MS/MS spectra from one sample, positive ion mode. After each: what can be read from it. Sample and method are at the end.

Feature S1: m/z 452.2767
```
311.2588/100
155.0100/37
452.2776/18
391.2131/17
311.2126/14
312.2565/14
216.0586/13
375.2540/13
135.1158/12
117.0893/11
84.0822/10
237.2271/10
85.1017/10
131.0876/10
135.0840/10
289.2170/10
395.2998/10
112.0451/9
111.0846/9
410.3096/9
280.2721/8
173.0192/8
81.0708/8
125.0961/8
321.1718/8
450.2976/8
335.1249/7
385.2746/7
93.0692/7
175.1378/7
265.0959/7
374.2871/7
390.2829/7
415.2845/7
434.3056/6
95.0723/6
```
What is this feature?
Lipid: LPE 16:1 (C21H42NO7P, [M+H]+). The chain is known only by its carbons and double bonds. Retention 3.8 min.
Assigned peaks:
81.0708 C6H9+
85.1017 C6H13+
93.0692 C7H9+
125.0961 C8H13O+
135.1158 C10H15+
155.0100 C3H8O5P+
289.2170 C19H29O2+
311.2588 C19H35O3+
452.2776 C21H43NO7P+ (precursor)

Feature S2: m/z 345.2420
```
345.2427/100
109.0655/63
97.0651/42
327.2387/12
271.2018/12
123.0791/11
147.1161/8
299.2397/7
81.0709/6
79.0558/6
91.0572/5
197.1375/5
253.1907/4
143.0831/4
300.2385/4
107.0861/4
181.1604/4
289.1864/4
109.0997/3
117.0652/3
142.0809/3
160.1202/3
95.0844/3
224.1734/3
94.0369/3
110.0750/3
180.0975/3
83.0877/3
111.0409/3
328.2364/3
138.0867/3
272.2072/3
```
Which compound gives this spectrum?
Ion formula C22H33O3+; adduct and structure open. Retention 3.8 min.
Assigned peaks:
97.0651 C6H9O+
107.0861 C8H11+
109.0655 C7H9O+
147.1161 C11H15+
345.2427 C22H33O3+ (precursor)
Chance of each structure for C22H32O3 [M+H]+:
Testosterone propionate, CCC(=O)OC1CCC2C3CCC4=CC(=O)CCC4(C)C3CCC12C: 26%
3-oxo-23,24-bisnor-4-cholenoate, CC(C(=O)O)C1CCC2C3CCC4=CC(=O)CCC4(C)C3CCC12C: 13%
CC12CCC(=O)C=C1CCC1C2CCC2(C)C1CCC21CCC(O)O1: 7%
CCOC(=O)C1CCC2C3CCC4=CC(=O)CCC4(C)C3CCC12C: 6%
not listed: 48%

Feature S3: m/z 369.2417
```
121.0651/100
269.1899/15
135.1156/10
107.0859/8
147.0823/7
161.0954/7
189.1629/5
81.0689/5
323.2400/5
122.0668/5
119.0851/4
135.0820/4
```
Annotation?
C24H33O3+; most likely C24H32O3 as [M+H]+. No structure assigned. Likely class: Steroids and steroid derivatives. Retention 4.0 min.
Assigned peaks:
81.0689 C6H9+
107.0859 C8H11+
119.0851 C9H11+
121.0651 C8H9O+
161.0954 C11H13O+
189.1629 C14H21+
269.1899 C19H25O+
Chance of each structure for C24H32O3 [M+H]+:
CC(C=CC(=O)O)C1CCC2C3CCC4=CC(=O)C=CC4(C)C3CCC12C: 47%
not listed: 53%

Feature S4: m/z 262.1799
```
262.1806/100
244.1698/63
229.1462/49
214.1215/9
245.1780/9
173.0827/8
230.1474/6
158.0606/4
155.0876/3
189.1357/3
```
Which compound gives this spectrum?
C16H24NO2+; most likely C16H23NO2 as [M+H]+. No structure assigned. Retention 4.0 min.
Assigned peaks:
173.0827 C11H11NO+•
214.1215 C14H16NO+
229.1462 C15H19NO+•
244.1698 C16H22NO+
245.1780 C16H23NO+•
262.1806 C16H24NO2+ (precursor)

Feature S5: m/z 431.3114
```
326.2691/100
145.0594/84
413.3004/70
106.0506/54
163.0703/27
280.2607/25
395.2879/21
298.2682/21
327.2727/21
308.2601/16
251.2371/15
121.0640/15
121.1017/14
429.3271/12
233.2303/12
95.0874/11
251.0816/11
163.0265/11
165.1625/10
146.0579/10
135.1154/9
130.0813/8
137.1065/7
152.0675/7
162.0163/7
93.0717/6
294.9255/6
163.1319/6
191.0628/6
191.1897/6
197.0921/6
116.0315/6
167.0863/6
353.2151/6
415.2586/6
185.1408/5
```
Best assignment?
C22H43N2O6+; most likely C22H42N2O6 as [M+H]+. No structure assigned. Retention 4.2 min.
Assigned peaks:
106.0506 C3H8NO3+
121.0640 C8H9O+
121.1017 C9H13+
137.1065 C8H13N2+
163.0265 C8H5NO3+•
163.0703 C5H11N2O4+
163.1319 C8H19O3+
167.0863 C13H11+
197.0921 C9H13N2O3+
251.2371 C17H31O+
308.2601 C19H34NO2+
326.2691 C19H36NO3+
395.2879 C22H39N2O4+
413.3004 C22H41N2O5+
Chance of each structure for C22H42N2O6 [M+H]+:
N-3-hydroxy-13-methyl-hexadecanoyl glycyl-serine, CC(C)CCCCCCCCCCCC(O)CC(=O)NCC(=O)NC(CO)C(=O)O: 46%
CCCCCCCCCCCCCCC(O)CC(=O)NCC(=O)NC(CO)C(=O)O (in silico): 4%
not listed: 50%

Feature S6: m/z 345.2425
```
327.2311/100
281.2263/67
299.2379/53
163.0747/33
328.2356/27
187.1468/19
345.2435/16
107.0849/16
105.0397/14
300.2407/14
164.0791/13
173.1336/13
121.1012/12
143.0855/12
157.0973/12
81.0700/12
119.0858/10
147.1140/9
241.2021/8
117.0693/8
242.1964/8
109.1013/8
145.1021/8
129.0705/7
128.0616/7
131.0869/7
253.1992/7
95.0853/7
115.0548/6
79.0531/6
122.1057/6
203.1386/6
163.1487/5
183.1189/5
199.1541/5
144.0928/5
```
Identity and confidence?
Ion formula C22H33O3+; adduct and structure open. Retention 4.6 min.
Assigned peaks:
81.0700 C6H9+
95.0853 C7H11+
107.0849 C8H11+
109.1013 C8H13+
115.0548 C9H7+
117.0693 C9H9+
119.0858 C9H11+
121.1012 C9H13+
129.0705 C10H9+
143.0855 C11H11+
145.1021 C11H13+
163.0747 C10H11O2+
163.1487 C12H19+
281.2263 C21H29+
299.2379 C21H31O+
327.2311 C22H31O2+
345.2435 C22H33O3+ (precursor)

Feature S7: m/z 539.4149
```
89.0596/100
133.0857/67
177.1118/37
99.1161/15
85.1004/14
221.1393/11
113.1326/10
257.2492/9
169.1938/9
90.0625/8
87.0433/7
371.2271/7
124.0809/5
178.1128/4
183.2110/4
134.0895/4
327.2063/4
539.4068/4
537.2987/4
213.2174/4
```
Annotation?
C28H59O9+; most likely C28H58O9 as [M+H]+. No structure assigned. Retention 4.6 min.
Assigned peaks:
85.1004 C6H13+
87.0433 C4H7O2+
89.0596 C4H9O2+
99.1161 C7H15+
113.1326 C8H17+
133.0857 C6H13O3+
177.1118 C8H17O4+
183.2110 C13H27+
221.1393 C10H21O5+
371.2271 C16H35O9+
Chance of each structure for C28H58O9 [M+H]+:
Octaethylene glycol monododecyl ether, CCCCCCCCCCCCOCCOCCOCCOCCOCCOCCOCCOCCO: 50%
not listed: 50%

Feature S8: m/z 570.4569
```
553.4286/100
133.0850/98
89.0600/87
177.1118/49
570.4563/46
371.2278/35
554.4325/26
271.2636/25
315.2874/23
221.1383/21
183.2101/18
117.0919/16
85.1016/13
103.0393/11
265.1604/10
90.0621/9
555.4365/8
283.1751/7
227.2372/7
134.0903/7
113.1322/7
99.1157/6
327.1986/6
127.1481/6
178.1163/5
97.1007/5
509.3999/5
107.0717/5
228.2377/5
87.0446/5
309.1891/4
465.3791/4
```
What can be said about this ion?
C29H64NO9+; most likely C29H60O9 as [M+NH4]+. No structure assigned. Retention 4.9 min.
Assigned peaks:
85.1016 C6H13+
87.0446 C4H7O2+
89.0600 C4H9O2+
97.1007 C7H13+
103.0393 C4H7O3+
113.1322 C8H17+
117.0919 C6H13O2+
127.1481 C9H19+
133.0850 C6H13O3+
177.1118 C8H17O4+
183.2101 C13H27+
221.1383 C10H21O5+
227.2372 C15H31O+
271.2636 C17H35O2+
283.1751 C12H27O7+
309.1891 C14H29O7+
371.2278 C16H35O9+
465.3791 C25H53O7+
553.4286 C29H61O9+
570.4563 C29H64NO9+ (precursor)
Chance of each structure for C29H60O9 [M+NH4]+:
CCCCCCCCCCCCCOCCOCCOCCOCCOCCOCCOCCOCCO: 33%
CC(C)CCCCCCCCCCOCCOCCOCCOCCOCCOCCOCCOCCO: 7%
not listed: 60%

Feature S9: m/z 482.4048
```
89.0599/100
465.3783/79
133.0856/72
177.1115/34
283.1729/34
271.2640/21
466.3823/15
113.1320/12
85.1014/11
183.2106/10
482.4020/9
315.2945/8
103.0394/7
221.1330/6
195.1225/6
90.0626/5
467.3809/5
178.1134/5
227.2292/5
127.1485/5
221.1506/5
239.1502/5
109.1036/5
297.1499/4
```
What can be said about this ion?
C25H56NO7+; most likely C25H52O7 as [M+NH4]+. No structure assigned. Retention 5.0 min.
Assigned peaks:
85.1014 C6H13+
103.0394 C4H7O3+
113.1320 C8H17+
127.1485 C9H19+
183.2106 C13H27+
195.1225 C8H19O5+
239.1502 C10H23O6+
465.3783 C25H53O7+
482.4020 C25H56NO7+ (precursor)
Chance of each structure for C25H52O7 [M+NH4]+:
CCCCCCCCCCCCCOCCOCCOCCOCCOCCOCCO: 30%
CC(C)CCCCCCCCCCOCCOCCOCCOCCOCCOCCO: 9%
not listed: 61%

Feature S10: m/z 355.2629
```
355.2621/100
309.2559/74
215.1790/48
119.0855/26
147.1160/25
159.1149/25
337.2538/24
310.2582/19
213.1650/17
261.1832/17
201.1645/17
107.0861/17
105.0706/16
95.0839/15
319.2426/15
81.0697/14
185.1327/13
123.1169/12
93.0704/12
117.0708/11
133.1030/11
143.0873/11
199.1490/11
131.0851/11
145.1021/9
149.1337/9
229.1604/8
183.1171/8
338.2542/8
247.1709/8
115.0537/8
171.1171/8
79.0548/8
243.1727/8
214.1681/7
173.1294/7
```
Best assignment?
Ion formula C24H35O2+; adduct and structure open. May be an in-source fragment. Retention 5.1 min.
Assigned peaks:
79.0548 C6H7+
81.0697 C6H9+
93.0704 C7H9+
105.0706 C8H9+
107.0861 C8H11+
115.0537 C9H7+
119.0855 C9H11+
123.1169 C9H15+
131.0851 C10H11+
145.1021 C11H13+
147.1160 C11H15+
171.1171 C13H15+
183.1171 C14H15+
185.1327 C14H17+
199.1490 C15H19+
201.1645 C15H21+
213.1650 C16H21+
215.1790 C16H23+
243.1727 C17H23O+
261.1832 C17H25O2+
309.2559 C23H33+
319.2426 C24H31+
337.2538 C24H33O+
355.2621 C24H35O2+ (precursor)

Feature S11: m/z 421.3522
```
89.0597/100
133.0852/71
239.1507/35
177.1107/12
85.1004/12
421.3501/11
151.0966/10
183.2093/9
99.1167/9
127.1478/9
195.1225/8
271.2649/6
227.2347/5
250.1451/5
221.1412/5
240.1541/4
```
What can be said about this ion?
C23H49O6+; most likely C23H48O6 as [M+H]+. No structure assigned. Retention 5.1 min.
Assigned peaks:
85.1004 C6H13+
99.1167 C7H15+
127.1478 C9H19+
151.0966 C6H15O4+
195.1225 C8H19O5+
421.3501 C23H49O6+ (precursor)
Chance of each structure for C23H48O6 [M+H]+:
2-[2-[2-[2-(2-tridecoxyethoxy)ethoxy]ethoxy]ethoxy]ethanol, CCCCCCCCCCCCCOCCOCCOCCOCCOCCO: 46%
CC(C)CC(C)CC(C)CC(C)COCCOCCOCCOCCOCCO: 4%
CC(C)CC(C)CCCC(C)CCOCCOCCOCCOCCOCCO: 3%
not listed: 47%

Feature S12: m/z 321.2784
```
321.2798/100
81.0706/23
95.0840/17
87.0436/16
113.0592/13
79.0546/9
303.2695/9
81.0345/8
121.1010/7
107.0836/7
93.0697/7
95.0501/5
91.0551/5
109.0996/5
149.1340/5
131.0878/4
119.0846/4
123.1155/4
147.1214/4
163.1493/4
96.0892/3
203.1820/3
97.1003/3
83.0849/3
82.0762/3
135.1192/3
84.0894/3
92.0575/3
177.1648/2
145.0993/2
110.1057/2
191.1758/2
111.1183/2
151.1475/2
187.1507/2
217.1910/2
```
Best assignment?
Ion formula C21H37O2+; adduct and structure open. Retention 5.2 min.
Assigned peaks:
79.0546 C6H7+
81.0706 C6H9+
83.0849 C6H11+
87.0436 C4H7O2+
91.0551 C7H7+
93.0697 C7H9+
97.1003 C7H13+
113.0592 C6H9O2+
119.0846 C9H11+
121.1010 C9H13+
151.1475 C11H19+
177.1648 C13H21+
303.2695 C21H35O+
321.2798 C21H37O2+ (precursor)

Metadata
Sample origin: Homo sapiens
Acquired on: maXis
Extract: 90% ethanol
Material: feces (swab extract)
Method: RP C18 LC-MS/MS positive, maXis qTOF
Title: AMG 500 antibiotics 09222016
Keywords: Fecal, American Gut, antibiotic
Repository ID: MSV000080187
